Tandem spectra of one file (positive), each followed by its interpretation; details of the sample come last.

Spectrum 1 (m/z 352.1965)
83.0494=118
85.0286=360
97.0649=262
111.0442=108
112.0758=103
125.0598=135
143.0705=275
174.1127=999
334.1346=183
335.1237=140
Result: Tentative composition C15H30NO8+. Confidence 0.90. Retention time: 2.4 min.
Assigned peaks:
m/z 83.0494 C5H7O+
m/z 85.0286 C4H5O2+
m/z 97.0649 C6H9O+
m/z 111.0442 C6H7O2+
m/z 112.0758 C6H10NO+
m/z 125.0598 C7H9O2+
m/z 143.0705 C7H11O3+
m/z 174.1127 C8H16NO3+

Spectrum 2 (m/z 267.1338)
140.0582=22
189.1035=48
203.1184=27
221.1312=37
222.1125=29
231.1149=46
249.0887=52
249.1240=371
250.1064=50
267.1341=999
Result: Composition C13H19N2O4+; not identified further. Confidence 0.95. Retention time: 2.3 min.
Assigned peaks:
m/z 203.1184 C12H15N2O+ loss of CH2O2 + H2O
m/z 222.1125 C12H16NO3+ loss of CH3NO
m/z 249.1240 C13H17N2O3+ loss of H2O
m/z 267.1341 precursor

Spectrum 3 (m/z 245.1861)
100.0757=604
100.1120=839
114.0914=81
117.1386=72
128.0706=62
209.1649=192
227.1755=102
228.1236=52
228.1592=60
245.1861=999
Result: Likely formula C12H24N2O3 ([M+H]+, ion C12H25N2O3+). Confidence 0.96. Retention time: 2.2 min.
Ranked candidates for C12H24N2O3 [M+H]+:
6-(6-aminohexylamino)-6-oxohexanoic acid, NCCCCCCNC(=O)CCCCC(=O)O (in silico) (0.17)
something else (0.83)
Assigned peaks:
m/z 100.0757 C5H10NO+
m/z 100.1120 C6H14N+
m/z 114.0914 C6H12NO+
m/z 117.1386 C6H17N2+
m/z 128.0706 C6H10NO2+
m/z 209.1649 C12H21N2O+ loss of 2 H2O
m/z 227.1755 C12H23N2O2+ loss of H2O
m/z 228.1592 C12H22NO3+ loss of NH3
m/z 245.1861 precursor

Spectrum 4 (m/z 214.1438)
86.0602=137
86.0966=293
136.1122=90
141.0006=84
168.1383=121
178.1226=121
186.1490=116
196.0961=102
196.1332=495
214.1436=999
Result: Composition C11H20NO3+; not identified further. Confidence 1.00. Retention time: 2.4 min.
Assigned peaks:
m/z 86.0602 C4H8NO+
m/z 86.0966 C5H12N+
m/z 136.1122 C9H14N+ loss of C2H6O3
m/z 168.1383 C10H18NO+ loss of CH2O2
m/z 178.1226 C11H16NO+ loss of 2 H2O
m/z 186.1490 C10H20NO2+ loss of CO
m/z 196.1332 C11H18NO2+ loss of H2O
m/z 214.1436 precursor

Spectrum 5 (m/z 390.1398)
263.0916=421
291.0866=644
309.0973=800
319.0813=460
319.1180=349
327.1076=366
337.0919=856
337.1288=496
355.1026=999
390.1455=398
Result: Likely formula C16H20O10 ([M+NH4]+, ion C16H24NO10+). Confidence 0.99. Retention time: 2.4 min.
Assigned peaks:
m/z 263.0916 C14H15O5+
m/z 291.0866 C15H15O6+ loss of CH9NO4
m/z 309.0973 C15H17O7+ loss of CH7NO3
m/z 319.0813 C16H15O7+ loss of H9NO3
m/z 327.1076 C15H19O8+ loss of CH5NO2
m/z 337.0919 C16H17O8+ loss of 2 H2O + NH3
m/z 355.1026 C16H19O9+ loss of H2O + NH3

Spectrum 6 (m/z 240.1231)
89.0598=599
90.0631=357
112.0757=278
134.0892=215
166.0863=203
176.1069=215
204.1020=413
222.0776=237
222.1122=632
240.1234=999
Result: Composition C12H18NO4+; not identified further. Confidence 1.00. Retention time: 2.2 min.
Assigned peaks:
m/z 89.0598 C4H9O2+
m/z 112.0757 C6H10NO+
m/z 166.0863 C9H12NO2+ loss of C3H6O2
m/z 176.1069 C11H14NO+ loss of CH2O2 + H2O
m/z 204.1020 C12H14NO2+ loss of 2 H2O
m/z 222.1122 C12H16NO3+ loss of H2O
m/z 240.1234 precursor

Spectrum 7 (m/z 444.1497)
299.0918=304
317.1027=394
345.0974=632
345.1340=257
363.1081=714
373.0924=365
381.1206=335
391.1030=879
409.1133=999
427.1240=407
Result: Likely formula C19H22O11 ([M+NH4]+, ion C19H26NO11+). Confidence 0.99. Retention time: 2.3 min.
Assigned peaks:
m/z 299.0918 C17H15O5+
m/z 317.1027 C17H17O6+
m/z 345.0974 C18H17O7+ loss of CH9NO4
m/z 363.1081 C18H19O8+ loss of CH7NO3
m/z 373.0924 C19H17O8+ loss of H9NO3
m/z 391.1030 C19H19O9+ loss of 2 H2O + NH3
m/z 409.1133 C19H21O10+ loss of H2O + NH3
m/z 427.1240 C19H23O11+ loss of NH3

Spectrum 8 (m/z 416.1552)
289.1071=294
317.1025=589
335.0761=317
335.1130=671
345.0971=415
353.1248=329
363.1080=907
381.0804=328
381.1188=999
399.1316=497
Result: Likely formula C18H22O10 ([M+NH4]+, ion C18H26NO10+). Confidence 0.98. Retention time: 2.4 min.
Assigned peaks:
m/z 289.1071 C16H17O5+
m/z 317.1025 C17H17O6+ loss of CH9NO4
m/z 335.0761 C16H15O8+ loss of C2H11NO2
m/z 335.1130 C17H19O7+ loss of CH7NO3
m/z 345.0971 C18H17O7+ loss of H9NO3
m/z 363.1080 C18H19O8+ loss of 2 H2O + NH3
m/z 381.1188 C18H21O9+ loss of H2O + NH3

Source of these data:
Source given for the study: environmental samples
Instrument: Q Exactive
Study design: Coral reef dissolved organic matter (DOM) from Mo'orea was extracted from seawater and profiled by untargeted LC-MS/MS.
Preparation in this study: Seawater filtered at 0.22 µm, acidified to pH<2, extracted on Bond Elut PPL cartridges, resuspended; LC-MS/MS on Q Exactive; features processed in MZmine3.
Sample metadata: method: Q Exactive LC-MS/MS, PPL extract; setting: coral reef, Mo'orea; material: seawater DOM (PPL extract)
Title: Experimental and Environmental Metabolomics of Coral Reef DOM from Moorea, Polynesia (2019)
